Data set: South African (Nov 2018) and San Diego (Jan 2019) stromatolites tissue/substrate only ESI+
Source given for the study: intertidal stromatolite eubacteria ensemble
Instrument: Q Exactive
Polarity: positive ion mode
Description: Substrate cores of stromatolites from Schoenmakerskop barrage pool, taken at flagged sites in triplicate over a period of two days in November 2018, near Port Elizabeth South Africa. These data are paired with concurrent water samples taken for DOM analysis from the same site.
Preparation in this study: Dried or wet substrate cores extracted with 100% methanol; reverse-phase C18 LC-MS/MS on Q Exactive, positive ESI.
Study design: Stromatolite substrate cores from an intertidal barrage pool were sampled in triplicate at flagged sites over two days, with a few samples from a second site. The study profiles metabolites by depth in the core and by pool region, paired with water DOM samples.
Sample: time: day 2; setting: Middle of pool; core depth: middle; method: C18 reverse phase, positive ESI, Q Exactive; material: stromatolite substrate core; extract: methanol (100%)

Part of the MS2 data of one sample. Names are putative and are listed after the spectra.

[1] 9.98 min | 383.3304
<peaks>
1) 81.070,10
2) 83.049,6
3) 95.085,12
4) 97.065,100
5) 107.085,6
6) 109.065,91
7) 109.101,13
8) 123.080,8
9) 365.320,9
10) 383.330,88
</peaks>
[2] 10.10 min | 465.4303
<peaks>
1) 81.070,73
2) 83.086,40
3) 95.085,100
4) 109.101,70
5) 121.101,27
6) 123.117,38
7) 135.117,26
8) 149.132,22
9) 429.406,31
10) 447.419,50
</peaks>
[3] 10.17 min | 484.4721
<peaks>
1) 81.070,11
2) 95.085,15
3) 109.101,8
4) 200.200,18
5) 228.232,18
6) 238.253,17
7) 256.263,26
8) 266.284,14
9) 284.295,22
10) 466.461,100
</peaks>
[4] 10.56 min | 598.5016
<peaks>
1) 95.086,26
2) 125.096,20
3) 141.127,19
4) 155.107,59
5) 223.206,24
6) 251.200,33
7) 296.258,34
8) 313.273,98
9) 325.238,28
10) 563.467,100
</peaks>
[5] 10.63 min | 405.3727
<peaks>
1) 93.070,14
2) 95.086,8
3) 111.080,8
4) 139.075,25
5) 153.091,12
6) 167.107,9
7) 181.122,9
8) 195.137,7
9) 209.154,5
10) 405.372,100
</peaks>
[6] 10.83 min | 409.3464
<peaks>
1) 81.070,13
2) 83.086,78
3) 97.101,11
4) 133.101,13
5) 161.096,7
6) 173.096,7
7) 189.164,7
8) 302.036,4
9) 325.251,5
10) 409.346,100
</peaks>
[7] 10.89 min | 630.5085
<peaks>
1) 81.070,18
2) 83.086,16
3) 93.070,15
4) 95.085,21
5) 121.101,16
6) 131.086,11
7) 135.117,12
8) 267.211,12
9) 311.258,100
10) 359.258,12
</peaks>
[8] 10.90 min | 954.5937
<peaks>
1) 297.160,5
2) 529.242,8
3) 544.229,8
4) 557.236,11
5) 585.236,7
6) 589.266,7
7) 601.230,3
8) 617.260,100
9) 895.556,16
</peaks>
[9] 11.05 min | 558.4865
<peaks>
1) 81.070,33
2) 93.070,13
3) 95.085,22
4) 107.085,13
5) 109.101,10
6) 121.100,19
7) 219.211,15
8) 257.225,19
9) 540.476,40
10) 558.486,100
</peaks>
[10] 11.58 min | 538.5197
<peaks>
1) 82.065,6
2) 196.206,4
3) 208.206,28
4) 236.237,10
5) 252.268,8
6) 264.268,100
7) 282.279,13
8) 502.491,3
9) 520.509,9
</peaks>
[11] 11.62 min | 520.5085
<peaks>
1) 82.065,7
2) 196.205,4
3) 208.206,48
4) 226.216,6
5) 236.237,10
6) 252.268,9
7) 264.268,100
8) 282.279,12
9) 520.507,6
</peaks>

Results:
1 (383.3304): Composition C27H43O+; not identified further. Class: Steroids and steroid derivatives. Confidence 1.00.
Fragment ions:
- 383.330 C27H43O+ (precursor)
- 365.320 C27H41+
- 123.080 C8H11O+
- 109.101 C8H13+
- 109.065 C7H9O+
- 107.085 C8H11+
- 97.065 C6H9O+
- 95.085 C7H11+
- 83.049 C5H7O+
- 81.070 C6H9+
2 (465.4303): Composition C30H57O3+; not identified further. Class: Fatty Acyls. Confidence 0.97.
Fragment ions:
- 447.419 C30H55O2+
- 149.132 C11H17+
- 135.117 C10H15+
- 123.117 C9H15+
- 121.101 C9H13+
- 109.101 C8H13+
- 95.085 C7H11+
- 83.086 C6H11+
- 81.070 C6H9+
3 (484.4721): C30H62NO3+; most likely C30H61NO3 as [M+H]+. No structure assigned. Confidence 0.97.
Fragment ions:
- 466.461 C30H60NO2+
- 284.295 C18H38NO+
- 266.284 C18H36N+
- 256.263 C16H34NO+
- 238.253 C16H32N+
- 228.232 C14H30NO+
- 200.200 C12H26NO+
- 109.101 C8H13+
- 95.085 C7H11+
- 81.070 C6H9+
4 (598.5016): Composition C35H68NO6+; not identified further. Class: Glycerolipids. Confidence 0.96.
Fragment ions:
- 563.467 C35H63O5+
- 325.238 C19H33O4+
- 313.273 C19H37O3+
- 296.258 C18H34NO2+
- 251.200 C16H27O2+
- 223.206 C15H27O+
- 155.107 C9H15O2+
- 141.127 C9H17O+
- 125.096 C8H13O+
- 95.086 C7H11+
5 (405.3727): Precursor ion composition C27H49O2+; no structure assigned.
Fragment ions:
- 405.372 C27H49O2+ (precursor)
- 209.154 C13H21O2+
- 195.137 C12H19O2+
- 181.122 C11H17O2+
- 167.107 C10H15O2+
- 153.091 C9H13O2+
- 139.075 C8H11O2+
- 111.080 C7H11O+
- 95.086 C7H11+
- 93.070 C7H9+
6 (409.3464): Composition C29H45O+; not identified further. Class: Steroids and steroid derivatives.
Fragment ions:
- 409.346 C29H45O+ (precursor)
- 325.251 C23H33O+
- 189.164 C14H21+
- 173.096 C12H13O+
- 161.096 C11H13O+
- 133.101 C10H13+
- 97.101 C7H13+
- 83.086 C6H11+
- 81.070 C6H9+
7 (630.5085): C39H64O5, [M+NH4]+: DG 16:1_20:5 or an isomer (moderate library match). Compound class: diacylglycerol.
Fragment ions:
- 359.258 C23H35O3+
- 311.258 C19H35O3+
- 267.211 C20H27+
- 135.117 C10H15+
- 131.086 C10H11+
- 121.101 C9H13+
- 95.085 C7H11+
- 93.070 C7H9+
8 (954.5937): Unassigned.
9 (558.4865): Best ion formula, uncertain: C36H64NO3+.
Fragment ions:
- 558.486 C36H64NO3+ (precursor)
- 540.476 C36H62NO2+
- 257.225 C19H29+
- 219.211 C16H27+
- 121.100 C9H13+
- 109.101 C8H13+
- 107.085 C8H11+
- 95.085 C7H11+
- 93.070 C7H9+
- 81.070 C6H9+
10 (538.5197): [M+H]+ of Cer 18:1;O2/16:0, C34H67NO3 (rule-based lipid annotation). Double-bond positions are not determined.
Fragment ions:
- 520.509 C34H66NO2+
- 282.279 C18H36NO+
- 264.268 C18H34N+
- 252.268 C17H34N+
- 236.237 C16H30N+
- 208.206 C14H26N+
- 196.206 C13H26N+
- 82.065 C5H8N+
11 (520.5085): Cer 34:1;O2, C34H67NO3, [M+H-H2O]+; ceramide by its class-specific fragments. Sum composition; the individual chains are not resolved.
Fragment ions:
- 520.507 C34H66NO2+ (precursor)
- 282.279 C18H36NO+
- 264.268 C18H34N+
- 252.268 C17H34N+
- 236.237 C16H30N+
- 226.216 C14H28NO+
- 208.206 C14H26N+
- 82.065 C5H8N+
